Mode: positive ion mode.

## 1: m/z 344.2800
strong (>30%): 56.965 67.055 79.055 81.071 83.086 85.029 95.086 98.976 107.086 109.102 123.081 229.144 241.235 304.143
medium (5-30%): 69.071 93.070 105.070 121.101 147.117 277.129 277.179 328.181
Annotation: Ion formula C19H38NO4+; adduct and structure open. Confidence 0.94. It comes off at 5.5 min.
Peak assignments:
m/z 67.055 C5H7+
m/z 69.071 C5H9+
m/z 79.055 C6H7+
m/z 81.071 C6H9+
m/z 83.086 C6H11+
m/z 85.029 C4H5O2+
m/z 93.070 C7H9+
m/z 95.086 C7H11+
m/z 105.070 C8H9+
m/z 107.086 C8H11+
m/z 109.102 C8H13+
m/z 121.101 C9H13+
m/z 123.081 C8H11O+
m/z 147.117 C11H15+ (C8H23NO4 lost)
m/z 229.144 C12H21O4+ (C7H17N lost)

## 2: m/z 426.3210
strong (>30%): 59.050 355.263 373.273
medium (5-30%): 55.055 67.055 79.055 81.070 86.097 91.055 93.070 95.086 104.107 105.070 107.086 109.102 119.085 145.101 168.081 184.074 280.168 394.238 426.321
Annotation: cholic acid, CC(CCC(=O)O)C1CCC2C3C(O)CC4CC(O)CCC4(C)C3CC(O)C12C or a close isomer (C24H40O5, [M+NH4]+). Likely class: Steroids and steroid derivatives. Confidence 0.93. It comes off at 5.5 min.
Peak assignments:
m/z 55.055 C4H7+
m/z 59.050 C3H7O+
m/z 67.055 C5H7+
m/z 79.055 C6H7+
m/z 81.070 C6H9+
m/z 91.055 C7H7+
m/z 93.070 C7H9+
m/z 95.086 C7H11+
m/z 105.070 C8H9+
m/z 107.086 C8H11+
m/z 109.102 C8H13+
m/z 119.085 C9H11+
m/z 145.101 C11H13+
m/z 168.081 C12H10N+
m/z 355.263 C24H35O2+ (H9NO3 lost)
m/z 373.273 C24H37O3+ (2 H2O + NH3 lost)
m/z 426.321 C24H44NO5+ (precursor)
Ranked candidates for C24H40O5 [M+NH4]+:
cholic acid, CC(CCC(=O)O)C1CCC2C3C(O)CC4CC(O)CCC4(C)C3CC(O)C12C (44%)
1,3,12-Trihydroxycholan-24-oic acid, CC(CCC(=O)O)C1CCC2C3CCC4CC(O)CC(O)C4(C)C3CC(O)C12C (9%)
3a,4b,12a-Trihydroxy-5b-cholanoic acid, CC(CCC(=O)O)C1CCC2C3CCC4C(O)C(O)CCC4(C)C3CC(O)C12C (7%)
avicholic acid, CC(CCC(=O)O)C1C(O)CC2C3C(O)CC4CC(O)CCC4(C)C3CCC21C (5%)
CC(CCC(=O)O)C1C(O)CC2C3C(O)CC4CCCCC4(C)C3CC(O)C21C (4%)
not listed (31%)

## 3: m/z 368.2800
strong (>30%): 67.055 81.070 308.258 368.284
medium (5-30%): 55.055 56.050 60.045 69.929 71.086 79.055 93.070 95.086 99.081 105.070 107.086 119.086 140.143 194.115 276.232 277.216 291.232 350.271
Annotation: Ion formula C21H38NO4+; adduct and structure open. Confidence 0.99. It comes off at 5.5 min.
Peak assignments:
m/z 55.055 C4H7+
m/z 56.050 C3H6N+
m/z 60.045 C2H6NO+
m/z 67.055 C5H7+
m/z 71.086 C5H11+
m/z 79.055 C6H7+
m/z 81.070 C6H9+
m/z 93.070 C7H9+
m/z 95.086 C7H11+
m/z 99.081 C6H11O+
m/z 105.070 C8H9+
m/z 107.086 C8H11+
m/z 119.086 C9H11+
m/z 140.143 C9H18N+
m/z 276.232 C18H30NO+ (C3H8O3 lost)
m/z 277.216 C18H29O2+ (C3H9NO2 lost)
m/z 291.232 C19H31O2+ (C2H7NO2 lost)
m/z 308.258 C19H34NO2+ (C2H4O2 lost)
m/z 350.271 C21H36NO3+ (H2O lost)
m/z 368.284 C21H38NO4+ (precursor)

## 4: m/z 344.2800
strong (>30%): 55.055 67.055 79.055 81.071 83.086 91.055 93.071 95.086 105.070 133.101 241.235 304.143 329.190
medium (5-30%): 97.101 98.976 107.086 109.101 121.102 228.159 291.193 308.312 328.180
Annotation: Ion formula C19H38NO4+; adduct and structure open. Confidence 0.94. It comes off at 5.5 min.
Peak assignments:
m/z 55.055 C4H7+
m/z 67.055 C5H7+
m/z 79.055 C6H7+
m/z 81.071 C6H9+
m/z 83.086 C6H11+
m/z 91.055 C7H7+
m/z 93.071 C7H9+
m/z 95.086 C7H11+
m/z 97.101 C7H13+
m/z 105.070 C8H9+
m/z 107.086 C8H11+
m/z 109.101 C8H13+
m/z 121.102 C9H13+
m/z 133.101 C10H13+
m/z 228.159 C12H22NO3+ (C7H16O lost)

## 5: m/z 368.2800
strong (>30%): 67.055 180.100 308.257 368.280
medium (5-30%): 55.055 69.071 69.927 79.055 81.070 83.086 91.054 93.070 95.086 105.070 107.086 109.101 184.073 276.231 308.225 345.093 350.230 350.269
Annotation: Ion formula C21H38NO4+; adduct and structure open. Confidence 0.99. It comes off at 5.6 min.
Peak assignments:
m/z 55.055 C4H7+
m/z 67.055 C5H7+
m/z 69.071 C5H9+
m/z 79.055 C6H7+
m/z 81.070 C6H9+
m/z 83.086 C6H11+
m/z 91.054 C7H7+
m/z 93.070 C7H9+
m/z 95.086 C7H11+
m/z 105.070 C8H9+
m/z 107.086 C8H11+
m/z 109.101 C8H13+
m/z 276.231 C18H30NO+ (C3H8O3 lost)
m/z 308.225 C18H30NO3+ (C3H8O lost)
m/z 308.257 C19H34NO2+ (C2H4O2 lost)
m/z 350.269 C21H36NO3+ (H2O lost)
m/z 368.280 C21H38NO4+ (precursor)

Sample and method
Source: Papio
MS platform: Q Exactive
Preparation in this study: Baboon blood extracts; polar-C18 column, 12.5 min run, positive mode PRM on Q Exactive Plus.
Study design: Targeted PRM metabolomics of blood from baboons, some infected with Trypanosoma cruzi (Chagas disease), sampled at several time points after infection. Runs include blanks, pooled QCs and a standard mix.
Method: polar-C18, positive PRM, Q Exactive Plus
Material: blood
Study: Massive UTEP BB Pos PRM 04192019
